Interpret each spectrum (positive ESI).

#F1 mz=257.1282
{82.0657, 31} (C5H8N+); {84.0813, 17} (C5H10N+); {91.0547, 30} (C7H7+); {128.0707, 4}; {137.0708, 6} (C7H9N2O+); {138.0787, 21} (C7H10N2O+•); {140.0706, 8} (C7H10NO2+); {142.0863, 5} (C7H12NO2+); {146.0600, 7} (C9H8NO+); {165.0659, 3}; {166.0737, 13} (C8H10N2O2+•); {172.1120, 7} (C12H14N+); {174.1277, 7} (C12H16N+); {184.1120, 5} (C13H14N+); {201.1385, 38} (C13H17N2+); {211.1230, 3}; {212.1069, 6} (C14H14NO+); {212.1472, 3}; {229.1335, 100} (C14H17N2O+); {257.1282, 86} (precursor)
-> Ion formula C15H17N2O2+; adduct and structure open. Confidence 0.99. Retention time: 9.3 min.

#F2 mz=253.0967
{81.0704, 2}; {91.0546, 3}; {93.0703, 2}; {105.0701, 2}; {107.0858, 2}; {109.1013, 2}; {123.0916, 2}; {133.1011, 5}; {168.0681, 2}; {169.0760, 2}; {179.1185, 2}; {179.1542, 2}; {180.0806, 5} (C13H10N+); {192.0680, 14} (C13H8N2+•); {194.0837, 7}; {195.0914, 9} (C13H11N2+); {205.0760, 12} (C14H9N2+); {206.0837, 27} (C14H10N2+•); {207.0915, 100} (C14H11N2+); {222.0785, 7}; {223.0864, 4}; {225.1025, 2}; {235.0863, 22} (C15H11N2O+); {235.1802, 2}; {253.0970, 73} (precursor)
-> Likely formula C15H12N2O2 ([M+H]+, ion C15H13N2O2+). Confidence 0.91. Retention time: 9.4 min.

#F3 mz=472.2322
{70.0658, 10} (C4H8N+); {79.0548, 19} (C6H7+); {85.0654, 8} (C5H9O+); {86.0970, 8} (C5H12N+); {91.0547, 16} (C7H7+); {93.0704, 20} (C7H9+); {96.0449, 9} (C5H6NO+); {105.0703, 24} (C8H9+); {107.0859, 100} (C8H11+); {110.0604, 9} (C6H8NO+); {119.0858, 27} (C9H11+); {121.0652, 8} (C8H9O+); {124.0395, 27} (C6H6NO2+); {126.0551, 14} (C6H8NO2+); {131.0857, 17} (C10H11+); {133.1012, 16} (C10H13+); {135.0804, 10} (C9H11O+); {147.0804, 13} (C10H11O+); {152.0342, 88} (C7H6NO3+); {154.0498, 22} (C7H8NO3+); {157.1011, 10} (C12H13+); {159.0805, 10} (C11H11O+); {159.1168, 28} (C12H15+); {161.0961, 13} (C11H13O+); {161.1325, 22} (C12H17+); {172.0884, 21} (C12H12O+•); {173.0961, 20} (C12H13O+); {175.1116, 14} (C12H15O+); {176.0708, 14} (C10H10NO2+); {178.0864, 17} (C10H12NO2+); {187.1118, 28} (C13H15O+); {189.1275, 29} (C13H17O+); {192.0654, 9} (C10H10NO3+); {192.1020, 22} (C11H14NO2+); {206.0811, 11} (C11H12NO3+); {222.0759, 13} (C11H12NO4+)
-> Ion formula C26H34NO7+; adduct and structure open. Confidence 0.94. Retention time: 9.4 min.

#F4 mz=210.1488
{79.0548, 5} (C6H7+); {81.0705, 18} (C6H9+); {83.0133, 28} (C4H3O2+); {83.0861, 6} (C6H11+); {85.0289, 9} (C4H5O2+); {93.0704, 11} (C7H9+); {95.0860, 21} (C7H11+); {100.0397, 59} (C4H6NO2+); {100.0761, 5} (C5H10NO+); {105.0702, 10} (C8H9+); {107.0859, 35} (C8H11+); {109.0651, 5} (C7H9O+); {109.1015, 75} (C8H13+); {114.0916, 19} (C6H12NO+); {119.0858, 9} (C9H11+); {121.1014, 14} (C9H13+); {123.0807, 6} (C8H11O+); {123.1170, 18} (C9H15+); {126.0915, 4} (C7H12NO+); {130.0652, 6} (C9H8N+); {132.0445, 22}; {137.0961, 4} (C9H13O+); {137.1325, 31} (C10H17+); {146.0600, 54}; {147.1168, 32} (C11H15+); {150.0550, 17}; {157.1013, 5} (C12H13+); {164.1435, 16} (C11H18N+); {165.1274, 30} (C11H17O+); {174.0550, 19}; {175.1118, 14} (C12H15O+); {182.1540, 49} (C11H20NO+); {192.0654, 14}; {192.1382, 7} (C12H18NO+); {193.1223, 80} (C12H17O2+); {210.1488, 100} (precursor)
-> Ion formula C12H20NO2+; adduct and structure open. Confidence 0.93. Retention time: 9.5 min.

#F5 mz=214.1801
{71.0498, 3}; {81.0704, 24} (C6H9+); {83.0861, 7} (C6H11+); {84.0813, 9} (C5H10N+); {85.0653, 100} (C5H9O+); {93.0703, 4}; {94.0656, 7} (C6H8N+); {95.0496, 12} (C6H7O+); {95.0860, 50} (C7H11+); {97.0651, 3}; {97.1016, 3}; {99.0808, 2}; {105.0703, 3}; {107.0859, 4}; {109.0651, 14} (C7H9O+); {109.1015, 27} (C8H13+); {111.0807, 16} (C7H11O+); {112.0760, 67} (C6H10NO+); {113.0600, 8} (C6H9O2+); {119.0857, 7} (C9H11+); {121.1013, 13} (C9H13+); {123.0807, 6}; {123.1170, 38} (C9H15+); {126.0914, 3}; {133.1012, 3}; {135.1169, 3}; {137.0961, 21} (C9H13O+); {139.1117, 4} (C9H15O+); {141.0909, 2}; {151.1481, 30} (C11H19+); {161.1324, 10} (C12H17+); {169.1586, 6} (C11H21O+); {179.1430, 20} (C12H19O+); {196.1695, 7} (C12H22NO+); {197.1536, 21} (C12H21O2+)
-> Ion formula C12H24NO2+; adduct and structure open. Confidence 0.98. Retention time: 9.5 min.

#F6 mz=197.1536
{71.0498, 7} (C4H7O+); {79.0548, 8} (C6H7+); {81.0704, 49} (C6H9+); {82.0738, 9}; {83.0860, 12} (C6H11+); {84.0813, 7}; {85.0653, 91} (C5H9O+); {93.0703, 14} (C7H9+); {95.0496, 14} (C6H7O+); {95.0859, 100} (C7H11+); {96.0527, 7}; {96.0892, 14}; {97.0653, 7} (C6H9O+); {97.1015, 6} (C7H13+); {98.1048, 6}; {105.0702, 8} (C8H9+); {107.0858, 8} (C8H11+); {109.0651, 49} (C7H9O+); {109.1015, 63} (C8H13+); {110.1048, 13}; {111.0807, 24} (C7H11O+); {112.0759, 50}; {113.0601, 7} (C6H9O2+); {113.0791, 48}; {119.0856, 13} (C9H11+); {121.1013, 17} (C9H13+); {123.0806, 13} (C8H11O+); {123.1169, 43} (C9H15+); {124.1202, 63}; {133.1012, 6} (C10H13+); {137.0960, 29} (C9H13O+); {151.1480, 40} (C11H19+); {152.1514, 56}; {161.1323, 7} (C12H17+); {179.1430, 14} (C12H19O+); {179.1622, 6}
-> Ion formula C12H21O2+; adduct and structure open. Confidence 1.00. Possibly an in-source product of F5. Retention time: 9.5 min.

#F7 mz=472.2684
{79.0548, 16} (C6H7+); {91.0547, 22} (C7H7+); {93.0703, 14} (C7H9+); {96.0449, 17} (C5H6NO+); {105.0702, 24} (C8H9+); {107.0859, 100} (C8H11+); {109.0651, 9} (C7H9O+); {110.0603, 22} (C6H8NO+); {117.0700, 14} (C9H9+); {119.0857, 18} (C9H11+); {129.0699, 12} (C10H9+); {131.0856, 29} (C10H11+); {144.0931, 16} (C11H12+•); {145.1011, 9} (C11H13+); {152.0342, 11} (C7H6NO3+); {158.0724, 9}; {159.0806, 15} (C11H11O+); {159.1168, 94} (C12H15+); {161.0962, 11} (C11H13O+); {169.1012, 15} (C13H13+); {172.0882, 70} (C12H12O+•); {173.0961, 15} (C12H13O+); {176.0705, 10} (C10H10NO2+); {187.1118, 66} (C13H15O+); {201.0913, 15} (C13H13O2+); {202.1225, 15} (C13H16NO+); {204.1383, 14} (C13H18NO+); {230.0811, 24} (C13H12NO3+); {232.0965, 12} (C13H14NO3+); {286.1432, 21}; {296.1273, 11}; {298.1440, 13} (C18H20NO3+); {314.1380, 13}; {338.1750, 11} (C21H24NO3+); {404.2221, 30} (C26H30NO3+); {422.2343, 19} (C26H32NO4+)
-> Ion formula C27H38NO6+; adduct and structure open. Confidence 0.97. Retention time: 9.5 min.

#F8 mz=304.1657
{86.0970, 33} (C5H12N+); {91.0547, 5} (C7H7+); {120.0810, 18} (C8H10N+); {128.0495, 3}; {136.0617, 3}; {146.0601, 40} (C9H8NO+); {188.1432, 3}; {191.0815, 12} (C10H11N2O2+); {231.1492, 33} (C14H19N2O+); {259.1441, 100} (C15H19N2O2+); {287.1388, 21} (C16H19N2O3+)
-> Likely formula C16H21N3O3 ([M+H]+, ion C16H22N3O3+). Class: Carboxylic acids and derivatives. Confidence 0.96. Retention time: 9.7 min.

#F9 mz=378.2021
{70.0658, 3}; {72.0815, 10} (C4H10N+); {79.0548, 5} (C6H7+); {81.0705, 3}; {84.0813, 5} (C5H10N+); {86.0970, 100} (C5H12N+); {91.0546, 3}; {93.0701, 4} (C7H9+); {95.0496, 3}; {95.0861, 4} (C7H11+); {103.0548, 4} (C8H7+); {105.0702, 28} (C8H9+); {107.0495, 3}; {107.0857, 3}; {114.0916, 8} (C6H12NO+); {119.0857, 3}; {120.0810, 51} (C8H10N+); {121.0649, 5} (C8H9O+); {130.0861, 3}; {135.0807, 3}; {142.0868, 3}; {144.0658, 3}; {146.0602, 2}; {161.0963, 3}; {166.0863, 29} (C9H12NO2+); {185.0949, 5}; {203.1058, 3}; {213.1230, 6} (C10H17N2O3+); {237.1236, 6} (C12H17N2O3+); {274.1595, 3}; {279.1707, 3}; {308.1436, 2}; {316.1812, 7}; {342.1702, 3}; {360.1806, 2}; {360.2202, 4}
-> Likely formula C19H27N3O5 ([M+H]+, ion C19H28N3O5+). Confidence 0.95. Retention time: 9.8 min.

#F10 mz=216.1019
{80.0501, 3} (C5H6N+); {81.0705, 6} (C6H9+); {82.0738, 5}; {86.0969, 3}; {91.0547, 5} (C7H7+); {95.0132, 21} (C5H3O2+); {95.0861, 2} (C7H11+); {105.0338, 6} (C7H5O+); {105.0703, 4} (C8H9+); {106.0372, 3}; {107.0495, 3} (C7H7O+); {109.1013, 3}; {112.0395, 3} (C5H6NO2+); {120.0446, 6} (C7H6NO+); {130.0651, 3} (C9H8N+); {138.0551, 3} (C7H8NO2+); {140.0343, 2}; {143.0854, 2} (C11H11+); {146.1052, 2}; {148.0392, 8} (C8H6NO2+); {152.0164, 2}; {160.0739, 2}; {163.1481, 2}; {169.0885, 27} (C12H11N+•); {170.0598, 3} (C11H8NO+); {170.0960, 15} (C12H12N+); {171.0799, 2} (C12H11O+); {172.0751, 3} (C11H10NO+); {173.0834, 18} (C11H11NO+•); {174.0913, 2} (C11H12NO+); {188.0706, 7} (C11H10NO2+); {188.1061, 13}; {198.0560, 4}; {198.0914, 16} (C13H12NO+); {198.1107, 8}; {216.1021, 100} (precursor)
-> Likely formula C13H13NO2 ([M+H]+, ion C13H14NO2+). Confidence 0.83. Retention time: 9.8 min.

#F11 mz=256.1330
{79.0549, 2} (C6H7+); {81.0705, 4}; {86.0971, 2}; {91.0548, 30} (C7H7+); {93.0703, 3}; {95.0496, 7} (C6H7O+); {95.0861, 4}; {105.0339, 100} (C7H5O+); {105.0701, 3}; {107.0858, 2}; {109.1015, 3}; {115.0546, 2} (C9H7+); {117.0702, 45} (C9H9+); {121.0650, 3}; {122.0603, 3} (C7H8NO+); {134.0965, 20} (C9H12N+); {139.0027, 2}; {146.0600, 2}; {162.0550, 5}; {168.0647, 3}; {185.0711, 4}; {186.0749, 10}; {210.0913, 3}; {215.0814, 2}; {228.1016, 2}; {238.1048, 24}; {238.1235, 10} (C16H16NO+); {238.1826, 4}; {239.1064, 4}; {256.1332, 21} (precursor)
-> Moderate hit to N-Benzoyl-L-phenylalaninol, O=C(NC(CO)Cc1ccccc1)c1ccccc1; C16H17NO2 as [M+H]+. The formula is firmer than the structure. Retention time: 9.8 min.

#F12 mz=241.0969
{167.0603, 6} (C11H7N2+); {169.0758, 6} (C11H9N2+); {185.0709, 37} (C11H9N2O+); {193.0760, 6} (C13H9N2+); {211.0864, 100} (C13H11N2O+); {213.0656, 4} (C12H9N2O2+); {223.0864, 57} (C14H11N2O+); {241.0970, 87} (precursor)
-> Ion formula C14H13N2O2+; adduct and structure open. Confidence 1.00. Retention time: 9.9 min.

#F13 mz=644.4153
{81.0704, 28} (C6H9+); {84.0813, 100} (C5H10N+); {93.0704, 34} (C7H9+); {95.0860, 39} (C7H11+); {105.0702, 21} (C8H9+); {107.0859, 25} (C8H11+); {109.1015, 20} (C8H13+); {119.0857, 25} (C9H11+); {121.0650, 16} (C8H9O+); {121.1014, 26} (C9H13+); {123.1169, 22} (C9H15+); {128.0707, 28} (C6H10NO2+); {130.0863, 86} (C6H12NO2+); {131.0856, 13} (C10H11+); {133.1012, 33} (C10H13+); {135.1168, 16} (C10H15+); {145.1012, 18} (C11H13+); {147.1168, 23} (C11H15+); {159.1168, 45} (C12H15+); {161.0960, 14} (C11H13O+); {161.1324, 33} (C12H17+); {173.1324, 18} (C13H17+); {185.0811, 20} (C9H13O4+); {187.1117, 32} (C13H15O+); {197.0963, 14} (C14H13O+); {203.1794, 42} (C15H23+); {205.1224, 18} (C13H17O2+); {205.1951, 14} (C15H25+); {215.1793, 15} (C16H23+); {229.1950, 22} (C17H25+); {250.1435, 17} (C14H20NO3+); {278.1382, 15}; {324.1440, 45} (C16H22NO6+); {344.1852, 22} (C20H26NO4+); {362.1957, 13} (C20H28NO5+); {590.3834, 13} (C37H52NO5+)
-> Ion formula C37H58NO8+; adduct and structure open. Confidence 0.98. Retention time: 9.9 min.

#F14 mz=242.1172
{80.0500, 3}; {103.0546, 2}; {105.0338, 5} (C7H5O+); {105.0701, 2}; {115.0543, 3}; {121.0650, 10} (C8H9O+); {155.0854, 3}; {165.0698, 17} (C13H9+); {167.0728, 4}; {180.0807, 14} (C13H10N+); {182.0964, 100} (C13H12N+); {200.1067, 15} (C13H14NO+); {212.0899, 5}; {214.0865, 3}; {214.1223, 4} (C14H16NO+); {224.0897, 3}; {224.1078, 2}; {242.1177, 67} (precursor)
-> Ion formula C15H16NO2+; adduct and structure open. Confidence 1.00. Retention time: 9.9 min.

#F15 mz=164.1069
{72.9378, 4}; {79.0548, 3} (C6H7+); {80.0501, 2} (C5H6N+); {80.0581, 2}; {81.0704, 3} (C6H9+); {82.0738, 2}; {90.9482, 2}; {91.0547, 5} (C7H7+); {93.0704, 5} (C7H9+); {94.0654, 3} (C6H8N+); {94.0735, 3}; {95.0495, 2} (C6H7O+); {95.0861, 2} (C7H11+); {96.0892, 2}; {105.0702, 8} (C8H9+); {107.0858, 5} (C8H11+); {108.0445, 2} (C6H6NO+); {108.0809, 8} (C7H10N+); {108.0890, 8}; {109.1016, 3} (C8H13+); {113.9639, 7}; {118.0650, 3} (C8H8N+); {119.0858, 2} (C9H11+); {120.0810, 12} (C8H10N+); {121.0888, 5} (C8H11N+•); {121.1014, 2} (C9H13+); {122.0600, 2} (C7H8NO+); {122.0962, 6} (C8H12N+); {122.1046, 4}; {131.9743, 6}; {136.0757, 5} (C8H10NO+); {136.1120, 24} (C9H14N+); {146.0597, 4}; {146.0955, 3}; {149.0837, 2}; {164.1067, 100} (precursor)
-> Ion formula C10H14NO+; adduct and structure open. Confidence 0.99. Retention time: 9.9 min.

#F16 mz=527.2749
{81.0705, 21} (C6H9+); {91.0548, 17} (C7H7+); {93.0704, 19} (C7H9+); {95.0860, 16} (C7H11+); {100.0398, 68} (C4H6NO2+); {105.0703, 20} (C8H9+); {107.0859, 23} (C8H11+); {109.1015, 18} (C8H13+); {119.0859, 21} (C9H11+); {121.1013, 25} (C9H13+); {138.0550, 17} (C7H8NO2+); {142.0499, 20} (C6H8NO3+); {144.0292, 33} (C5H6NO4+); {147.1167, 33} (C11H15+); {154.0498, 39} (C7H8NO3+); {183.0806, 19} (C13H11O+); {197.0962, 16} (C14H13O+); {227.1425, 20} (C16H19O+); {249.1642, 21} (C19H21+); {267.1741, 23} (C19H23O+); {277.1583, 16} (C20H21O+); {285.1849, 16} (C19H25O2+); {319.1694, 18} (C22H23O2+); {337.1799, 29} (C22H25O3+); {350.1748, 50} (C22H24NO3+); {368.1853, 26} (C22H26NO4+); {390.2055, 26} (C22H30O6+•); {400.1905, 27} (C26H26NO3+); {408.2166, 24} (C25H30NO4+); {418.2011, 67} (C26H28NO4+); {436.2118, 100} (C26H30NO5+); {453.2383, 22} (C26H33N2O5+); {454.2222, 51} (C26H32NO6+); {491.2535, 47} (C29H35N2O5+); {509.2645, 95} (C29H37N2O6+); {527.2750, 53} (precursor)
-> Likely formula C29H38N2O7 ([M+H]+, ion C29H39N2O7+). Confidence 0.87. Retention time: 10.1 min.
Structure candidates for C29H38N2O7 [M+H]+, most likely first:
  10-epi-hydroxymaltophilin, CCC1CC2CC3C4CC=CC(=O)NCCC(O)C5NC(=O)C(=C(O)C=CC4CC(=O)C3C2(O)C1C)C5=O: 10%
  not listed: 90%

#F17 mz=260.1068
{91.0548, 1}; {103.0544, 1}; {104.0498, 1}; {115.0544, 3} (C9H7+); {121.0649, 2} (C8H9O+); {130.0652, 13} (C9H8N+); {131.0492, 1}; {143.0729, 14} (C10H9N+•); {154.0650, 6} (C11H8N+); {182.0602, 2} (C12H8NO+); {183.0678, 1}; {201.1637, 1}; {214.0863, 1}; {215.0858, 1} (C17H11+); {217.0884, 3}; {219.1742, 2}; {230.0972, 5} (C17H12N+); {231.1042, 4} (C17H13N+•); {232.1120, 33} (C17H14N+); {241.0883, 1}; {242.0986, 2}; {243.1040, 3}; {244.1161, 1}; {245.1239, 2}; {260.1069, 100} (precursor)
-> Ion formula C18H14NO+; adduct and structure open. Confidence 1.00. Retention time: 10.1 min.

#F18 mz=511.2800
{70.0659, 14} (C4H8N+); {79.0548, 5}; {81.0704, 8}; {91.0547, 8} (C7H7+); {93.0704, 8} (C7H9+); {95.0860, 5}; {97.0765, 22} (C5H9N2+); {105.0703, 7} (C8H9+); {107.0858, 7} (C8H11+); {109.1014, 6} (C8H13+); {115.0870, 5} (C5H11N2O+); {119.0857, 7} (C9H11+); {121.1014, 7} (C9H13+); {122.0602, 34} (C7H8NO+); {123.0443, 6} (C7H7O2+); {136.0757, 9}; {138.0550, 7}; {139.0866, 84} (C7H11N2O+); {140.0705, 21} (C7H10NO2+); {157.0988, 5}; {159.0804, 6}; {164.0705, 41} (C9H10NO2+); {165.0662, 8} (C8H9N2O2+); {181.0975, 23} (C9H13N2O2+); {183.0766, 64} (C8H11N2O3+); {184.0611, 6} (C8H10NO4+); {186.0910, 5} (C12H12NO+); {193.0986, 9}; {267.1744, 8} (C19H23O+); {285.1847, 7} (C19H25O2+); {447.2645, 12} (C28H35N2O3+); {457.2481, 10} (C29H33N2O3+); {458.2325, 7} (C29H32NO4+); {475.2591, 37} (C29H35N2O4+); {493.2695, 100} (C29H37N2O5+); {511.2794, 75} (precursor)
-> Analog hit: a known compound | CC(=O)C1C(C)CC2C1C=CC1C3CC=CC(=O)NCCCc4[nH]c(O)c(c4O)C(=O)C=CC3CC12 | [M+H]+ | delta +18.0106 | +H2O. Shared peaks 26, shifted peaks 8. That gives C29H39N2O6+. Likely change: water added: a hydrated form, or a less dehydrated ion of the same compound. Treat the relationship as a lead only. Retention time: 10.2 min.

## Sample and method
Mass spectrometer: Q Exactive
Sample metadata: extract: methanol; run type: medium control; medium: MYM
Project: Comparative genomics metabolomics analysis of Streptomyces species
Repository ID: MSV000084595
